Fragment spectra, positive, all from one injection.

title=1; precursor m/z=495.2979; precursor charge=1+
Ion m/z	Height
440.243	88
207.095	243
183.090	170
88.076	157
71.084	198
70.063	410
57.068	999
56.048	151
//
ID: C29H45NaO3P+; most likely C29H45O3P as [M+Na]+. No structure assigned. This ion alone may not settle the call. Confidence 0.91. Retention time: 189 s.
Assigned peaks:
  71.084 C5H11+
  57.068 C4H9+

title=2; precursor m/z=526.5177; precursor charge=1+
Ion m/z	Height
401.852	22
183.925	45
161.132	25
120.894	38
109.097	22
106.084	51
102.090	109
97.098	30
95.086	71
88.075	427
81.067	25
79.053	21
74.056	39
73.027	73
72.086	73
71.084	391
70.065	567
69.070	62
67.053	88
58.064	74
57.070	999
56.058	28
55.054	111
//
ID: The ion is C33H68NO3+. Confidence 0.96. Retention time: 208 s.
Assigned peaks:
  95.086 C7H11+
  73.027 C3H5O2+
  69.070 C5H9+
  67.053 C5H7+
  57.070 C4H9+
  55.054 C4H7+

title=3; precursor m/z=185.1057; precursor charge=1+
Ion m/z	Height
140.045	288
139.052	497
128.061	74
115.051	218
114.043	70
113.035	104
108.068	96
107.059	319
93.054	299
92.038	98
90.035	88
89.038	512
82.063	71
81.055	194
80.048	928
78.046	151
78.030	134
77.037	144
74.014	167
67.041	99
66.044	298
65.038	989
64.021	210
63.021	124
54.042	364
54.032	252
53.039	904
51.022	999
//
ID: C12H13N2+; most likely C12H12N2 as [M+H]+. No structure assigned. Confidence 0.96. Retention time: 112 s.
Assigned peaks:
  139.052 C11H7+ (CH6N2 lost)
  107.059 C6H7N2+ (C6H6 lost)
  89.038 C7H5+ (C5H8N2 lost)
  82.063 C5H8N+ (C7H5N lost)
  80.048 C5H6N+ (C7H7N lost)
  77.037 C6H5+ (C6H8N2 lost)
  65.038 C5H5+ (C7H8N2 lost)
  63.021 C5H3+ (C7H10N2 lost)
  54.032 C3H4N+ (C9H9N lost)
  53.039 C4H5+ (C8H8N2 lost)
  51.022 C4H3+ (C8H10N2 lost)

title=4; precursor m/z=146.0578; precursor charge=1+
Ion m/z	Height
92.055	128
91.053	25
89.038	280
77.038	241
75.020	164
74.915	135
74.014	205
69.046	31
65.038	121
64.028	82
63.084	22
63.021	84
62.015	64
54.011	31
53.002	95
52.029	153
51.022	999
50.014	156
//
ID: The ion is C9H8NO+. Confidence 1.00. Retention time: 67 s.
Assigned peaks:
  89.038 C7H5+ (C2H3NO lost)
  77.038 C6H5+ (C3H3NO lost)
  65.038 C5H5+ (C4H3NO lost)
  63.021 C5H3+ (C4H5NO lost)
  53.002 C3HO+ (C6H7N lost)
  51.022 C4H3+ (C5H5NO lost)

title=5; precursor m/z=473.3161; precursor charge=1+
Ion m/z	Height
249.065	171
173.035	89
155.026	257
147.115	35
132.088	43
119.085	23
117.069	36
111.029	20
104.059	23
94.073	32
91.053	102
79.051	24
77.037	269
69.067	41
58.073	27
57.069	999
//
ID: The ion is C29H46O3P+. Confidence 0.98. Retention time: 189 s.
Assigned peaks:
  249.065 C13H14O3P+
  173.035 C7H10O3P+
  91.053 C7H7+
  77.037 C6H5+
  57.069 C4H9+

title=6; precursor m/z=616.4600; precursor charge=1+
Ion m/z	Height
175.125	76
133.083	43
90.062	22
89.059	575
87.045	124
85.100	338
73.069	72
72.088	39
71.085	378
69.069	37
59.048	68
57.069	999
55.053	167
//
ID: C30H66NO11+; most likely C30H62O11 as [M+NH4]+. No structure assigned. Class: Organooxygen compounds. Confidence 0.96. Retention time: 142 s.
Chance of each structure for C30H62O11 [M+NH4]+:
  CCCCCCCCCCOCCOCCOCCOCCOCCOCCOCCOCCOCCOCCO 49%
  something else 51%
Assigned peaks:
  89.059 C4H9O2+
  87.045 C4H7O2+
  85.100 C6H13+
  71.085 C5H11+
  59.048 C3H7O+
  57.069 C4H9+
  55.053 C4H7+

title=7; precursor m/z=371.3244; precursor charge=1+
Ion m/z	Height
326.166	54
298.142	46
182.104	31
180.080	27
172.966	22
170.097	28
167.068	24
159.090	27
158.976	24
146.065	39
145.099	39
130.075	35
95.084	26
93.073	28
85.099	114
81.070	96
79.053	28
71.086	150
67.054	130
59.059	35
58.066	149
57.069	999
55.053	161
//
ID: The ion is C21H43N2O3+. Confidence 0.99. Retention time: 140 s.
Assigned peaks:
  81.070 C6H9+
  71.086 C5H11+
  67.054 C5H7+
  58.066 C3H8N+
  57.069 C4H9+
  55.053 C4H7+

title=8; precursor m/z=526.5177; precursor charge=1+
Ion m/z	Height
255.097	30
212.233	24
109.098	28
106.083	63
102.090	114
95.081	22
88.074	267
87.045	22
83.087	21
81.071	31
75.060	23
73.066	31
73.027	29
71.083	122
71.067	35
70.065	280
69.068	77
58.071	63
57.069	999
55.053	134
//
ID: The ion is C33H68NO3+. Confidence 0.96. Retention time: 185 s.
Assigned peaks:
  69.068 C5H9+
  57.069 C4H9+
  55.053 C4H7+

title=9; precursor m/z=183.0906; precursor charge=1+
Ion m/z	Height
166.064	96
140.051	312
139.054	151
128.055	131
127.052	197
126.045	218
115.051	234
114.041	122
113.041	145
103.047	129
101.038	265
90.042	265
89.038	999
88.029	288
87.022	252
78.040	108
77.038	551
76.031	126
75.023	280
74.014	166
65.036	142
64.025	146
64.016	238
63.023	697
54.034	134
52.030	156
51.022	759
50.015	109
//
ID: C12H11N2+; most likely C12H10N2 as [M+H]+. No structure assigned. Confidence 0.97. Retention time: 105 s.
Chance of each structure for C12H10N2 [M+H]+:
  5,10-dihydrophenazine, c1ccc2c(c1)Nc1ccccc1N2 7%
  9H-carbazol-3-amine, Nc1ccc2[nH]c3ccccc3c2c1 5%
  something else 88%
Assigned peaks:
  166.064 C12H8N+ (NH3 lost)
  139.054 C11H7+ (CH4N2 lost)
  101.038 C8H5+ (C4H6N2 lost)
  89.038 C7H5+ (C5H6N2 lost)
  77.038 C6H5+ (C6H6N2 lost)
  63.023 C5H3+ (C7H8N2 lost)
  54.034 C3H4N+ (C9H7N lost)
  51.022 C4H3+ (C8H8N2 lost)

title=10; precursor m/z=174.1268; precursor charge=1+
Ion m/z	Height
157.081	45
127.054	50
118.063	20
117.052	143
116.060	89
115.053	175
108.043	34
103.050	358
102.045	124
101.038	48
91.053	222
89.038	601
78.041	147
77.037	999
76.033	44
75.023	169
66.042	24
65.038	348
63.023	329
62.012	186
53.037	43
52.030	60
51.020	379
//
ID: The ion is C12H16N+. Confidence 1.00. Retention time: 84 s.
Assigned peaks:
  115.053 C9H7+ (C3H9N lost)
  101.038 C8H5+ (C4H11N lost)
  91.053 C7H7+ (C5H9N lost)
  89.038 C7H5+ (C5H11N lost)
  77.037 C6H5+ (C6H11N lost)
  65.038 C5H5+ (C7H11N lost)
  63.023 C5H3+ (C7H13N lost)
  53.037 C4H5+ (C8H11N lost)

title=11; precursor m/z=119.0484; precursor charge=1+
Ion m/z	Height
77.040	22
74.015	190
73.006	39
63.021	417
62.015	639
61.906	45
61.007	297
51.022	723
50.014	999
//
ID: The ion is C8H7O+. Confidence 1.00. Retention time: 136 s.
Assigned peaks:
  51.022 C4H3+ (C4H4O lost)

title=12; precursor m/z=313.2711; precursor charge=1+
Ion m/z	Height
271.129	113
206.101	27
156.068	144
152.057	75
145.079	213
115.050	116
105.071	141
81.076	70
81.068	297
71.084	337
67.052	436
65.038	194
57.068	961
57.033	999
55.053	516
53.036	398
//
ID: The ion is C19H37O3+. Confidence 1.00. Retention time: 167 s.
Chance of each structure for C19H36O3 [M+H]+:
  Glycidyl Palmitate, CCCCCCCCCCCCCCCC(=O)OCC1CO1 9%
  something else 91%
Assigned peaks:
  105.071 C8H9+
  81.068 C6H9+
  71.084 C5H11+
  65.038 C5H5+
  57.068 C4H9+
  57.033 C3H5O+
  55.053 C4H7+

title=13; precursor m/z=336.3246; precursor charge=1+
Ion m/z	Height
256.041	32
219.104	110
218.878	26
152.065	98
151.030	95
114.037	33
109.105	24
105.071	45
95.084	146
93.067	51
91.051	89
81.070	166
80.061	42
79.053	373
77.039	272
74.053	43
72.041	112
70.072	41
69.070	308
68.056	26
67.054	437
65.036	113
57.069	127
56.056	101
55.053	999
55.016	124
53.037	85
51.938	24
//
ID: The ion is C22H42NO+. Confidence 0.94. Retention time: 174 s.
Assigned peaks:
  105.071 C8H9+
  95.084 C7H11+
  81.070 C6H9+
  79.053 C6H7+
  77.039 C6H5+
  69.070 C5H9+
  67.054 C5H7+
  57.069 C4H9+
  55.053 C4H7+
  55.016 C3H3O+
  53.037 C4H5+

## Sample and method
Sample origin: Antarctic bacteria
MS platform: Agilent QTOF
Preparation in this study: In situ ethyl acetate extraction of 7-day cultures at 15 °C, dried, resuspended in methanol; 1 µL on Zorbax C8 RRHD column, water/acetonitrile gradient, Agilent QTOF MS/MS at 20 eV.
Run details: medium: ES
Title: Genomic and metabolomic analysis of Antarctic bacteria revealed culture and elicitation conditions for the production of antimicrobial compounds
